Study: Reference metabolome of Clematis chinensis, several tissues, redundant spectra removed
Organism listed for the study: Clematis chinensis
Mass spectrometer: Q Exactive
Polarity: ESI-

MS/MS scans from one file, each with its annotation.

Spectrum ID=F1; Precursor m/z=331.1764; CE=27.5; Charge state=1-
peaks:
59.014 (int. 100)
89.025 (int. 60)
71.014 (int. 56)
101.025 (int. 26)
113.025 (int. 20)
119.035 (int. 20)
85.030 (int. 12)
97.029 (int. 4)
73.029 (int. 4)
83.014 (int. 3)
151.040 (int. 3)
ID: C16H27O7-; most likely C16H28O7 as [M-H]-. No structure assigned. Likely class: Prenol lipids. Estimated probability 0.95.
Fragment ions: 119.035: C4H7O4-; 113.025: C5H5O3-; 101.025: C4H5O3-; 97.029: C5H5O2-; 89.025: C3H5O3-; 85.030: C4H5O2-; 71.014: C3H3O2-; 59.014: C2H3O2-

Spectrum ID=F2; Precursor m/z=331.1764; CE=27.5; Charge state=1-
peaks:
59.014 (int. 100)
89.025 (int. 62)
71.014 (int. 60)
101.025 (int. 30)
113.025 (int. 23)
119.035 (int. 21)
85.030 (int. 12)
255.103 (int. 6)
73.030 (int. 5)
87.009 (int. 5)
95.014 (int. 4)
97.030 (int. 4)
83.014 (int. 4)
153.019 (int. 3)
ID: C16H27O7-; most likely C16H28O7 as [M-H]-. No structure assigned. Likely class: Prenol lipids. Estimated probability 0.95.
Fragment ions: 119.035: C4H7O4-; 113.025: C5H5O3-; 101.025: C4H5O3-; 95.014: C5H3O2-; 89.025: C3H5O3-; 87.009: C3H3O3-; 85.030: C4H5O2-; 73.030: C3H5O2-; 71.014: C3H3O2-; 59.014: C2H3O2-

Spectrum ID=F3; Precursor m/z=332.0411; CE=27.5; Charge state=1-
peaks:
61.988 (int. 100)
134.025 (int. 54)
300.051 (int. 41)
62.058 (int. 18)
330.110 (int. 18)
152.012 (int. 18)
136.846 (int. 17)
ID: Level 4: C15H10NO8-.
Fragment ions: 152.012: C7H4O4-•; 134.025: C7H4NO2-

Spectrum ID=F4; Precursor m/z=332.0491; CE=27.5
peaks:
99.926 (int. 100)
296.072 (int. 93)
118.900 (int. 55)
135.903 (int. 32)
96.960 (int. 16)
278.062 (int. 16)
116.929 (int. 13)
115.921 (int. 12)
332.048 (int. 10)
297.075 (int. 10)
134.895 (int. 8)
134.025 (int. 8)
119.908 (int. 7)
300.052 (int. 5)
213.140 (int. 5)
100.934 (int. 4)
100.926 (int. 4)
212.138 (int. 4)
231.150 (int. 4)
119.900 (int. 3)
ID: Not annotated.

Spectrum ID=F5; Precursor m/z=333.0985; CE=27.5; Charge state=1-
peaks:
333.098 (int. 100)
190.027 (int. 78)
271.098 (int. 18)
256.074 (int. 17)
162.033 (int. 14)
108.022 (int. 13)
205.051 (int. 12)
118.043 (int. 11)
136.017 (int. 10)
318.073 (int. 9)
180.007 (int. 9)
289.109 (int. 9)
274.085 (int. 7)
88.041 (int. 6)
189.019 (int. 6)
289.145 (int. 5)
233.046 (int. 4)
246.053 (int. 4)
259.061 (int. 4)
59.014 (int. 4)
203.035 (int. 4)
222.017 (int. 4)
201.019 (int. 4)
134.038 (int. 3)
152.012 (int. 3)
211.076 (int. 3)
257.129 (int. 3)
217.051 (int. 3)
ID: C17H17O7-; most likely C17H18O7 as [M-H]-. No structure assigned. Estimated probability 0.99.
Fragment ions: 333.098: precursor; 289.109: C16H17O5- loss of CO2; 271.098: C16H15O4- loss of CH2O3; 259.061: C14H11O5- loss of C3H6O2; 256.074: C15H12O4-•; 233.046: C12H9O5-; 205.051: C11H9O4-; 203.035: C11H7O4-; 190.027: C10H6O4-•; 162.033: C9H6O3-•; 136.017: C7H4O3-•; 118.043: C8H6O-•; 108.022: C6H4O2-•; 59.014: C2H3O2-

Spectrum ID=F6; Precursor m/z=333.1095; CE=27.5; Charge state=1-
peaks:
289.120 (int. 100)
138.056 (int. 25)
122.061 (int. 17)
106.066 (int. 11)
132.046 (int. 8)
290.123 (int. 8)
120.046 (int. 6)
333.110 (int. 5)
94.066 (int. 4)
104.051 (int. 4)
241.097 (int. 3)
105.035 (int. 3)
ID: C16H17N2O6-; most likely C16H18N2O6 as [M-H]-. No structure assigned. Estimated probability 0.98.
Fragment ions: 333.110: precursor; 289.120: C15H17N2O4- loss of CO2; 138.056: C7H8NO2-; 132.046: C8H6NO-; 122.061: C7H8NO-; 120.046: C7H6NO-; 106.066: C7H8N-; 94.066: C6H8N-

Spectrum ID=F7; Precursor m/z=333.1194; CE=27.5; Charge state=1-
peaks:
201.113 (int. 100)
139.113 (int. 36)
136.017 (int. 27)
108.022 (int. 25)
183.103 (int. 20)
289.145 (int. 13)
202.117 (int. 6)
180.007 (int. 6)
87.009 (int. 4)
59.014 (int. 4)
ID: Precursor ion composition C14H21O9-; no structure assigned.
Fragment ions: 201.113: C10H17O4-; 183.103: C10H15O3-; 139.113: C9H15O-; 136.017: C7H4O3-•; 108.022: C6H4O2-•; 87.009: C3H3O3-; 59.014: C2H3O2-

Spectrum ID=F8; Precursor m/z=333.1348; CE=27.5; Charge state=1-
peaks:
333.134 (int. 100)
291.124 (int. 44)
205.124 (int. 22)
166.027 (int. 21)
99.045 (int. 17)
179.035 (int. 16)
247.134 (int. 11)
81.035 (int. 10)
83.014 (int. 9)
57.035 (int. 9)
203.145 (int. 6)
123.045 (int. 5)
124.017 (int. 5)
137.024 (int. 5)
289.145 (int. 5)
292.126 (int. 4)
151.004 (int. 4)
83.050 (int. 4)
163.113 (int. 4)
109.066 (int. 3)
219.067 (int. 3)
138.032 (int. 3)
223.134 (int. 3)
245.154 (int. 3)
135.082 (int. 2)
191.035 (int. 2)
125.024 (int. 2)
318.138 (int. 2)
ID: C18H21O6-; most likely C18H22O6 as [M-H]-. No structure assigned. Estimated probability 0.78.
Fragment ions: 333.134: precursor; 291.124: C16H19O5- loss of C2H2O; 289.145: C17H21O4- loss of CO2; 247.134: C15H19O3- loss of C3H2O3; 245.154: C16H21O2- loss of C2O4; 219.067: C12H11O4-; 205.124: C13H17O2-; 203.145: C14H19O-; 191.035: C10H7O4-; 179.035: C9H7O4-; 166.027: C8H6O4-•; 163.113: C11H15O-; 137.024: C7H5O3-; 135.082: C9H11O-; 125.024: C6H5O3-; 124.017: C6H4O3-•; 123.045: C7H7O2-; 109.066: C7H9O-; 99.045: C5H7O2-; 83.050: C5H7O-; 83.014: C4H3O2-; 81.035: C5H5O-; 57.035: C3H5O-

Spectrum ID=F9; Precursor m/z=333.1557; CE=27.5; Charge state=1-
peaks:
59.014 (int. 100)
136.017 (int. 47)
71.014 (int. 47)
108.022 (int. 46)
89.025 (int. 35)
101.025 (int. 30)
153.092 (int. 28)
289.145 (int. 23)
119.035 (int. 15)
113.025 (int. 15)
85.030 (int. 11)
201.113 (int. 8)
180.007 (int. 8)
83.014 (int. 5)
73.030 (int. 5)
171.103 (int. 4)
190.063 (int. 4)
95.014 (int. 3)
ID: Level 3: related to the [M-H]- ion of 2-methylidene-4-[(2R,3R,4S,5S,6R)-3,4,5-trihydroxy-6-(hydroxymethyl)oxan-2-yl]oxybutanoic acid, C=C(CCOC1OC(CO)C(O)C(O)C1O)C(=O)O, with +C4H8 (+56.0626 Da). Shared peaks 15, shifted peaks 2. That gives C15H26O8 ([M-H]-). The scaffold is a hypothesis.
Fragment ions: 171.103: C9H15O3-; 153.092: C9H13O2-; 136.017: C7H4O3-•; 119.035: C4H7O4-; 113.025: C5H5O3-; 101.025: C4H5O3-; 95.014: C5H3O2-; 89.025: C3H5O3-; 85.030: C4H5O2-; 83.014: C4H3O2-; 73.030: C3H5O2-; 71.014: C3H3O2-; 59.014: C2H3O2-

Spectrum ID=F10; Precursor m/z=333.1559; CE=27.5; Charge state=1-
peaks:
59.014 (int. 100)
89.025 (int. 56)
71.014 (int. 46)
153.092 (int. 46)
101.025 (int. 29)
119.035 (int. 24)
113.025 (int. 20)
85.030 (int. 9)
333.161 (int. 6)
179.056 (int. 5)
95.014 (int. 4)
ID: Level 3: related to the [M-H]- ion of 2-methylidene-4-[(2R,3R,4S,5S,6R)-3,4,5-trihydroxy-6-(hydroxymethyl)oxan-2-yl]oxybutanoic acid, C=C(CCOC1OC(CO)C(O)C(O)C1O)C(=O)O, with +C4H8 (+56.0626 Da). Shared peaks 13, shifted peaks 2. Likely C15H26O8, observed as [M-H]-.
Fragment ions: 153.092: C9H13O2-; 119.035: C4H7O4-; 113.025: C5H5O3-; 101.025: C4H5O3-; 95.014: C5H3O2-; 89.025: C3H5O3-; 85.030: C4H5O2-; 71.014: C3H3O2-; 59.014: C2H3O2-

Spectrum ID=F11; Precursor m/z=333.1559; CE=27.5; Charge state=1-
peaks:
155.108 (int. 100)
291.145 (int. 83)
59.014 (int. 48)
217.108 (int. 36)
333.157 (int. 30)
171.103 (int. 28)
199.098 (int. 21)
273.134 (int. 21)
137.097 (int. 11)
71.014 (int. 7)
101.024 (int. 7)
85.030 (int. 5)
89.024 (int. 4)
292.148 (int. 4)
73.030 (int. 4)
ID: Composition C15H25O8-; not identified further. Estimated probability 1.00.
Fragment ions: 333.157: precursor; 291.145: C13H23O7- loss of C2H2O; 273.134: C13H21O6- loss of C2H4O2; 217.108: C10H17O5-; 199.098: C10H15O4-; 171.103: C9H15O3-; 155.108: C9H15O2-; 137.097: C9H13O-; 101.024: C4H5O3-; 89.024: C3H5O3-; 85.030: C4H5O2-; 71.014: C3H3O2-; 59.014: C2H3O2-

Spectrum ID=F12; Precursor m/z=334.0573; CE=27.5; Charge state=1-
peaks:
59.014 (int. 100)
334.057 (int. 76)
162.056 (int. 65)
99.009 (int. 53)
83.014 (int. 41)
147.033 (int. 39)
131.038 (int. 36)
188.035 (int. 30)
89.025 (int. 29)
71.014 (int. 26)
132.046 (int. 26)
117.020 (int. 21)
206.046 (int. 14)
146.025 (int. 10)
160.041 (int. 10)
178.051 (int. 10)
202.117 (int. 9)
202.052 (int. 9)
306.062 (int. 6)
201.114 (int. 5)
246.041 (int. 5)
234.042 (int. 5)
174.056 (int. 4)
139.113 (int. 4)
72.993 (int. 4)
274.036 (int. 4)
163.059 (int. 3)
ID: Tentative composition C15H12NO8-. Estimated probability 0.83.
Fragment ions: 334.057: precursor; 306.062: C14H12NO7- loss of CO; 246.041: C12H8NO5- loss of C3H4O3; 206.046: C10H8NO4-; 202.052: C11H8NO3-; 188.035: C10H6NO3-; 178.051: C9H8NO3-; 174.056: C10H8NO2-; 162.056: C9H8NO2-; 160.041: C9H6NO2-; 147.033: C8H5NO2-•; 132.046: C8H6NO-; 131.038: C8H5NO-•; 117.020: C4H5O4-; 99.009: C4H3O3-; 89.025: C3H5O3-; 83.014: C4H3O2-; 71.014: C3H3O2-; 59.014: C2H3O2-
